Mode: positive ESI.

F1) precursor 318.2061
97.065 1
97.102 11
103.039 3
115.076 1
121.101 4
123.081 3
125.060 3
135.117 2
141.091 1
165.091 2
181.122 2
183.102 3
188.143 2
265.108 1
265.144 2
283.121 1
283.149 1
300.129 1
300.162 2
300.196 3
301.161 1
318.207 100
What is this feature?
The ion is C19H28NO3+. Observed at 3.5 min.
Peak formulas, by exact mass: m/z 318.207 C19H28NO3+ precursor; m/z 300.196 C19H26NO2+ (loss of H2O); m/z 188.143 C13H18N+ (loss of C6H10O3); m/z 183.102 C10H15O3+ (loss of C9H13N); m/z 181.122 C11H17O2+ (loss of C8H11NO); m/z 165.091 C10H13O2+ (loss of C9H15NO); m/z 141.091 C8H13O2+ (loss of C11H15NO); m/z 135.117 C10H15+ (loss of C9H13NO3); m/z 125.060 C7H9O2+ (loss of C12H19NO); m/z 115.076 C6H11O2+; m/z 103.039 C4H7O3+; m/z 97.102 C7H13+; m/z 97.065 C6H9O+

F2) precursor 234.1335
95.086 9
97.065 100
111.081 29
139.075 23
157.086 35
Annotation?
Likely formula C10H16O5 ([M+NH4]+, ion C10H20NO5+). Observed at 3.4 min.
Peak formulas, by exact mass: m/z 157.086 C8H13O3+ (loss of C2H7NO2); m/z 139.075 C8H11O2+ (loss of C2H9NO3); m/z 111.081 C7H11O+ (loss of C3H9NO4); m/z 97.065 C6H9O+ (loss of C4H11NO4); m/z 95.086 C7H11+ (loss of C3H9NO5)

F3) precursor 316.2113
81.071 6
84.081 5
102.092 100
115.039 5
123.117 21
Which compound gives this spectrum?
Likely formula C16H29NO5 ([M+H]+, ion C16H30NO5+). Observed at 3.2 min.
Peak formulas, by exact mass: m/z 123.117 C9H15+ (loss of C7H15NO5); m/z 115.039 C5H7O3+; m/z 102.092 C5H12NO+; m/z 84.081 C5H10N+; m/z 81.071 C6H9+
Structure candidates for C16H29NO5 [M+H]+, most likely first: 11% COC(=O)CCC(=O)OCCN1C(C)(C)CC(O)CC1(C)C; 3% CC1(C)CC(OC(=O)CCCC(=O)O)CC(C)(C)N1CCO (in silico); 3% COC(=O)CCC(=O)OC1CC(C)(C)N(CCO)C(C)(C)C1 (in silico); 83% other

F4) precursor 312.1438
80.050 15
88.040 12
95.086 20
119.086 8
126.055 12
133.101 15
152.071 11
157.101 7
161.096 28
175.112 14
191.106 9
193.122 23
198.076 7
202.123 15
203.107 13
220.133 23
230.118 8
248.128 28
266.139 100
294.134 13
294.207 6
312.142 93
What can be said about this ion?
C15H21NO6, seen as [M+H]+. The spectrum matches 3-Pyrrolidineacetic acid, 2-carboxy-4-[(1Z,3E,5R)-5-carboxy-1-methyl-1,3-hexadien-1-yl]-, (2S,3S,4S)-, C1(CC(=O)O)C(C(C)=CC=CC(C)C(=O)O)CNC1C(=O)O (MSI level 2). Isomers are not excluded. Observed at 3.3 min.
Peak formulas, by exact mass: m/z 312.142 C15H22NO6+ precursor; m/z 294.134 C15H20NO5+ (loss of H2O); m/z 266.139 C14H20NO4+ (loss of CH2O2); m/z 248.128 C14H18NO3+ (loss of CH2O2 + H2O); m/z 230.118 C14H16NO2+ (loss of CH6O4); m/z 220.133 C13H18NO2+ (loss of C2H4O4); m/z 203.107 C13H15O2+ (loss of C2H7NO4); m/z 202.123 C13H16NO+ (loss of C2H6O5); m/z 198.076 C9H12NO4+ (loss of C6H10O2); m/z 193.122 C12H17O2+ (loss of C3H5NO4); m/z 191.106 C12H15O2+ (loss of C3H7NO4); m/z 175.112 C12H15O+ (loss of C3H7NO5); m/z 161.096 C11H13O+ (loss of C4H9NO5); m/z 157.101 C12H13+ (loss of C3H9NO6); m/z 152.071 C8H10NO2+ (loss of C7H12O4); m/z 126.055 C6H8NO2+ (loss of C9H14O4); m/z 119.086 C9H11+ (loss of C6H11NO6); m/z 95.086 C7H11+; m/z 88.040 C3H6NO2+; m/z 80.050 C5H6N+

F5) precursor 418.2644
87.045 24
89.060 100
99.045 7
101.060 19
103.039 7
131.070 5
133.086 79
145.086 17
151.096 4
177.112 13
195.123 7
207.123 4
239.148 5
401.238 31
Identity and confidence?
Likely formula C17H36O10 ([M+NH4]+, ion C17H40NO10+). Observed at 3.3 min.
Peak formulas, by exact mass: m/z 401.238 C17H37O10+ (loss of NH3); m/z 207.123 C9H19O5+; m/z 195.123 C8H19O5+; m/z 177.112 C8H17O4+; m/z 151.096 C6H15O4+; m/z 145.086 C7H13O3+; m/z 131.070 C6H11O3+; m/z 103.039 C4H7O3+; m/z 101.060 C5H9O2+; m/z 99.045 C5H7O2+; m/z 89.060 C4H9O2+; m/z 87.045 C4H7O2+
Structure candidates for C17H36O10 [M+NH4]+, most likely first: 8% OCCOCCOCCOCCOCCOCC(O)COCCOCCO (in silico); 7% OCCOCCOCCOCCOCC(O)COCCOCCOCCO (in silico); 85% other

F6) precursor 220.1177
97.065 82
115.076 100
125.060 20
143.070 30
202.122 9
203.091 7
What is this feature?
Likely formula C9H14O5 ([M+NH4]+, ion C9H18NO5+). Observed at 3.3 min.
Peak formulas, by exact mass: m/z 203.091 C9H15O5+ (loss of NH3); m/z 143.070 C7H11O3+ (loss of C2H7NO2); m/z 125.060 C7H9O2+ (loss of C2H9NO3); m/z 115.076 C6H11O2+ (loss of C3H7NO3); m/z 97.065 C6H9O+ (loss of C3H9NO4)

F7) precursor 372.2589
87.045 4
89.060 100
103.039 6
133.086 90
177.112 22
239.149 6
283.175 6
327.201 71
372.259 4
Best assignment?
Likely formula C16H34O8 ([M+NH4]+, ion C16H38NO8+). Observed at 3.2 min.
Peak formulas, by exact mass: m/z 372.259 C16H38NO8+ precursor; m/z 327.201 C14H31O8+ (loss of C2H7N); m/z 283.175 C12H27O7+ (loss of C4H11NO); m/z 239.149 C10H23O6+ (loss of C6H15NO2); m/z 177.112 C8H17O4+ (loss of C8H21NO4); m/z 103.039 C4H7O3+; m/z 89.060 C4H9O2+; m/z 87.045 C4H7O2+
Structure candidates for C16H34O8 [M+NH4]+, most likely first: 20% CCOCCOCCOCCOCCOCCOCCOCCO; 80% other

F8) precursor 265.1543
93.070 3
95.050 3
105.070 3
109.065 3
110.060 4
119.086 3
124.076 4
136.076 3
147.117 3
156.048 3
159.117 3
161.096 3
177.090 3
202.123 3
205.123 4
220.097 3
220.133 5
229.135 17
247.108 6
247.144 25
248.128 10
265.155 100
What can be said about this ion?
The ion is C14H21N2O3+. Observed at 3.6 min.
Peak formulas, by exact mass: m/z 265.155 C14H21N2O3+ precursor; m/z 248.128 C14H18NO3+ (loss of NH3); m/z 247.144 C14H19N2O2+ (loss of H2O); m/z 229.135 C14H17N2O+ (loss of 2 H2O); m/z 220.133 C13H18NO2+ (loss of CH3NO); m/z 220.097 C12H14NO3+ (loss of C2H7N); m/z 205.123 C13H17O2+ (loss of CH4N2O); m/z 202.123 C13H16NO+ (loss of CH5NO2); m/z 161.096 C11H13O+ (loss of C3H8N2O2); m/z 159.117 C12H15+ (loss of C2H6N2O3); m/z 147.117 C11H15+ (loss of C3H6N2O3); m/z 136.076 C8H10NO+ (loss of C6H11NO2); m/z 124.076 C7H10NO+ (loss of C7H11NO2); m/z 119.086 C9H11+ (loss of C5H10N2O3); m/z 110.060 C6H8NO+ (loss of C8H13NO2); m/z 109.065 C7H9O+ (loss of C7H12N2O2); m/z 105.070 C8H9+ (loss of C6H12N2O3); m/z 95.050 C6H7O+ (loss of C8H14N2O2); m/z 93.070 C7H9+ (loss of C7H12N2O3)

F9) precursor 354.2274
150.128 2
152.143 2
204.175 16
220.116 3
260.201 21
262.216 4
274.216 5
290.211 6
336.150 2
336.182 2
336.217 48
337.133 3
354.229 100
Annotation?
Likely formula C19H31NO5 ([M+H]+, ion C19H32NO5+). Observed at 3.2 min.
Peak formulas, by exact mass: m/z 354.229 C19H32NO5+ precursor; m/z 336.217 C19H30NO4+ (loss of H2O); m/z 290.211 C18H28NO2+ (loss of CH2O2 + H2O); m/z 274.216 C18H28NO+ (loss of CH4O4); m/z 260.201 C17H26NO+ (loss of C2H6O4); m/z 204.175 C14H22N+ (loss of C5H10O5); m/z 152.143 C10H18N+; m/z 150.128 C10H16N+

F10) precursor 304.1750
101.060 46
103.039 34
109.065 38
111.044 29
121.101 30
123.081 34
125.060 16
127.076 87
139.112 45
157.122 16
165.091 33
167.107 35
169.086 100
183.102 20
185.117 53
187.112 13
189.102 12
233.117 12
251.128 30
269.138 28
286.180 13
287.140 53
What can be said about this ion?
Likely formula C14H22O6 ([M+NH4]+, ion C14H26NO6+). Observed at 3.5 min.
Peak formulas, by exact mass: m/z 269.138 C14H21O5+ (loss of H2O + NH3); m/z 251.128 C14H19O4+ (loss of 2 H2O + NH3); m/z 233.117 C14H17O3+ (loss of H9NO3); m/z 187.112 C13H15O+ (loss of CH11NO5); m/z 185.117 C10H17O3+ (loss of C4H9NO3); m/z 183.102 C10H15O3+ (loss of C4H11NO3); m/z 169.086 C9H13O3+ (loss of C5H13NO3); m/z 167.107 C10H15O2+ (loss of C4H11NO4); m/z 165.091 C10H13O2+ (loss of C4H13NO4); m/z 157.122 C9H17O2+ (loss of C5H9NO4); m/z 139.112 C9H15O+ (loss of C5H11NO5); m/z 127.076 C7H11O2+ (loss of C7H15NO4); m/z 125.060 C7H9O2+ (loss of C7H17NO4); m/z 111.044 C6H7O2+ (loss of C8H19NO4); m/z 109.065 C7H9O+ (loss of C7H17NO5); m/z 103.039 C4H7O3+; m/z 101.060 C5H9O2+

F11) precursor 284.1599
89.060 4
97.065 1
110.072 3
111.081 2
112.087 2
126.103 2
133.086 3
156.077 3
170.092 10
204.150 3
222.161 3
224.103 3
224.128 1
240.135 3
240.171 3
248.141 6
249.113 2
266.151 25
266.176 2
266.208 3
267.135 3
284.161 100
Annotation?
Best ion formula, uncertain: C13H22N3O4+. Observed at 3.5 min.
Peak formulas, by exact mass: m/z 284.161 C13H22N3O4+ precursor; m/z 267.135 C13H19N2O4+ (loss of NH3); m/z 266.151 C13H20N3O3+ (loss of H2O); m/z 248.141 C13H18N3O2+ (loss of 2 H2O); m/z 240.171 C12H22N3O2+ (loss of CO2); m/z 240.135 C11H18N3O3+ (loss of C2H4O); m/z 224.128 C12H18NO3+ (loss of CH4N2O); m/z 224.103 C10H14N3O3+ (loss of C3H8O); m/z 222.161 C12H20N3O+ (loss of CH2O3); m/z 204.150 C12H18N3+ (loss of CH4O4); m/z 170.092 C7H12N3O2+ (loss of C6H10O2); m/z 156.077 C6H10N3O2+ (loss of C7H12O2); m/z 126.103 C6H12N3+ (loss of C7H10O4); m/z 112.087 C5H10N3+ (loss of C8H12O4); m/z 111.081 C7H11O+ (loss of C6H11N3O3); m/z 110.072 C5H8N3+ (loss of C8H14O4); m/z 97.065 C6H9O+ (loss of C7H13N3O3); m/z 89.060 C4H9O2+ (loss of C9H13N3O2)

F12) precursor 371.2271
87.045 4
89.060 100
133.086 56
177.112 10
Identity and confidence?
The ion is C16H35O9+. Likely class: Organooxygen compounds. Observed at 3.6 min.
Peak formulas, by exact mass: m/z 177.112 C8H17O4+ (loss of C8H18O5); m/z 89.060 C4H9O2+; m/z 87.045 C4H7O2+

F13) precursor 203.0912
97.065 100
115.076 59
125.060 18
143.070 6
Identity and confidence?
The ion is C9H15O5+. Observed at 3.2 min.
Peak formulas, by exact mass: m/z 143.070 C7H11O3+ (loss of C2H4O2); m/z 125.060 C7H9O2+ (loss of C2H6O3); m/z 115.076 C6H11O2+ (loss of C3H4O3); m/z 97.065 C6H9O+ (loss of C3H6O4)

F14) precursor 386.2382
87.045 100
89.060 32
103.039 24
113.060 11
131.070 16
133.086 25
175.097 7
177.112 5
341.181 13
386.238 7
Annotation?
Likely formula C16H32O9 ([M+NH4]+, ion C16H36NO9+). Observed at 3.3 min.
Peak formulas, by exact mass: m/z 386.238 C16H36NO9+ precursor; m/z 341.181 C14H29O9+ (loss of C2H7N); m/z 177.112 C8H17O4+; m/z 175.097 C8H15O4+; m/z 131.070 C6H11O3+; m/z 113.060 C6H9O2+; m/z 103.039 C4H7O3+; m/z 89.060 C4H9O2+; m/z 87.045 C4H7O2+
Structure candidates for C16H32O9 [M+NH4]+, most likely first: 12% CCOC(=O)COCCOCCOCCOCCOCCOCCO; 88% other

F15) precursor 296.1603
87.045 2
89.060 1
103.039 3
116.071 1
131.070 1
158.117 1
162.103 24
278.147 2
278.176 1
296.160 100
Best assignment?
Best ion formula, uncertain: C14H22N3O4+. Observed at 3.5 min.
Peak formulas, by exact mass: m/z 296.160 C14H22N3O4+ precursor; m/z 162.103 C9H12N3+ (loss of C5H10O4); m/z 158.117 C8H16NO2+ (loss of C6H6N2O2); m/z 131.070 C6H11O3+ (loss of C8H11N3O); m/z 116.071 C5H10NO2+ (loss of C9H12N2O2); m/z 103.039 C4H7O3+ (loss of C10H15N3O); m/z 87.045 C4H7O2+

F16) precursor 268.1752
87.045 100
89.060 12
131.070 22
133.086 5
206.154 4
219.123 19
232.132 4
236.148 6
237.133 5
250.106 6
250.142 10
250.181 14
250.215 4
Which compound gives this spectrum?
Likely formula C11H22O6 ([M+NH4]+, ion C11H26NO6+). Observed at 3.5 min.
Peak formulas, by exact mass: m/z 237.133 C10H21O6+ (loss of CH5N); m/z 219.123 C10H19O5+ (loss of CH7NO); m/z 131.070 C6H11O3+ (loss of C5H15NO3); m/z 89.060 C4H9O2+ (loss of C7H17NO4); m/z 87.045 C4H7O2+ (loss of C7H19NO4)
Structure candidates for C11H22O6 [M+NH4]+, most likely first: 12% methyl 3-[2-[2-(2-methoxyethoxy)ethoxy]ethoxy]propanoate, COCCOCCOCCOCCC(=O)OC; 88% other

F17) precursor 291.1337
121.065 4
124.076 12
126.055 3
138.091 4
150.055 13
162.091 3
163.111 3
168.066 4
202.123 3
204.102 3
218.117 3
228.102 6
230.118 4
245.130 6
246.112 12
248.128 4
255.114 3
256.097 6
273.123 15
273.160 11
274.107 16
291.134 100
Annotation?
The ion is C15H19N2O4+. Observed at 3.2 min.
Peak formulas, by exact mass: m/z 291.134 C15H19N2O4+ precursor; m/z 274.107 C15H16NO4+ (loss of NH3); m/z 273.123 C15H17N2O3+ (loss of H2O); m/z 256.097 C15H14NO3+ (loss of H2O + NH3); m/z 255.114 C15H15N2O2+ (loss of 2 H2O); m/z 248.128 C14H18NO3+ (loss of HNCO); m/z 246.112 C14H16NO3+ (loss of CH3NO); m/z 245.130 C14H17N2O2+ (loss of CH2O2); m/z 230.118 C14H16NO2+ (loss of CH3NO2); m/z 228.102 C14H14NO2+ (loss of CH5NO2); m/z 218.117 C13H16NO2+ (loss of C2H3NO2); m/z 204.102 C12H14NO2+ (loss of C3H5NO2); m/z 202.123 C13H16NO+ (loss of C2H3NO3); m/z 168.066 C8H10NO3+ (loss of C7H9NO); m/z 163.111 C11H15O+ (loss of C4H4N2O3); m/z 162.091 C10H12NO+ (loss of C5H7NO3); m/z 150.055 C8H8NO2+ (loss of C7H11NO2); m/z 138.091 C8H12NO+ (loss of C7H7NO3); m/z 126.055 C6H8NO2+ (loss of C9H11NO2); m/z 124.076 C7H10NO+ (loss of C8H9NO3); m/z 121.065 C8H9O+ (loss of C7H10N2O3)

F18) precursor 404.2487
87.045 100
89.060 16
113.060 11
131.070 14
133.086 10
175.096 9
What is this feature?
The ion is C16H38NO10+. Another ion of the same compound would help confirm this. Observed at 3.3 min.
Peak formulas, by exact mass: m/z 175.096 C8H15O4+; m/z 131.070 C6H11O3+; m/z 113.060 C6H9O2+; m/z 89.060 C4H9O2+; m/z 87.045 C4H7O2+

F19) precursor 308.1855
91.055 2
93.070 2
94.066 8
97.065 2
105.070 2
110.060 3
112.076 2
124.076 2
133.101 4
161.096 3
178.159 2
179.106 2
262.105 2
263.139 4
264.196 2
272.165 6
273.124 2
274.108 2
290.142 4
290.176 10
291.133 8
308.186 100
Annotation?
The ion is C17H26NO4+. Observed at 3.2 min.
Peak formulas, by exact mass: m/z 308.186 C17H26NO4+ precursor; m/z 290.176 C17H24NO3+ (loss of H2O); m/z 272.165 C17H22NO2+ (loss of 2 H2O); m/z 264.196 C16H26NO2+ (loss of CO2); m/z 178.159 C12H20N+ (loss of C5H6O4); m/z 161.096 C11H13O+ (loss of C6H13NO3); m/z 124.076 C7H10NO+ (loss of C10H16O3); m/z 112.076 C6H10NO+ (loss of C11H16O3); m/z 110.060 C6H8NO+ (loss of C11H18O3); m/z 105.070 C8H9+; m/z 97.065 C6H9O+; m/z 94.066 C6H8N+; m/z 93.070 C7H9+; m/z 91.055 C7H7+

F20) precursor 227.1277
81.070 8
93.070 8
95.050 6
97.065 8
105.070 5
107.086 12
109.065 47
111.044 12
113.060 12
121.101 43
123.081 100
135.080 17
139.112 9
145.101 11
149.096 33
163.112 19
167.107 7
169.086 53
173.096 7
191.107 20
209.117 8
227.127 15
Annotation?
The ion is C12H19O4+. Observed at 3.5 min.
Peak formulas, by exact mass: m/z 227.127 C12H19O4+ precursor; m/z 209.117 C12H17O3+ (loss of H2O); m/z 191.107 C12H15O2+ (loss of 2 H2O); m/z 173.096 C12H13O+ (loss of 3 H2O); m/z 169.086 C9H13O3+ (loss of C3H6O); m/z 167.107 C10H15O2+ (loss of C2H4O2); m/z 163.112 C11H15O+ (loss of CH2O2 + H2O); m/z 149.096 C10H13O+ (loss of C2H6O3); m/z 145.101 C11H13+ (loss of CH6O4); m/z 139.112 C9H15O+ (loss of C3H4O3); m/z 135.080 C9H11O+ (loss of C3H8O3); m/z 113.060 C6H9O2+ (loss of C6H10O2); m/z 111.044 C6H7O2+ (loss of C6H12O2); m/z 109.065 C7H9O+ (loss of C5H10O3); m/z 107.086 C8H11+ (loss of C4H8O4); m/z 105.070 C8H9+ (loss of C4H10O4); m/z 97.065 C6H9O+ (loss of C6H10O3); m/z 95.050 C6H7O+ (loss of C6H12O3); m/z 93.070 C7H9+ (loss of C5H10O4); m/z 81.070 C6H9+ (loss of C6H10O4)

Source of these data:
Source given for the study: environmental samples
Mass spectrometer: Q Exactive
Preparation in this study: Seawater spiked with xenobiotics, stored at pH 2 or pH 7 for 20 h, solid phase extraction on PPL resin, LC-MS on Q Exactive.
Dose: 1 ng
Material: seawater extracted on PPL resin
Time: 20 h
Treatment: xenobiotic mix spike
Setting: coastal seawater pier
Storage ph: 7
Study: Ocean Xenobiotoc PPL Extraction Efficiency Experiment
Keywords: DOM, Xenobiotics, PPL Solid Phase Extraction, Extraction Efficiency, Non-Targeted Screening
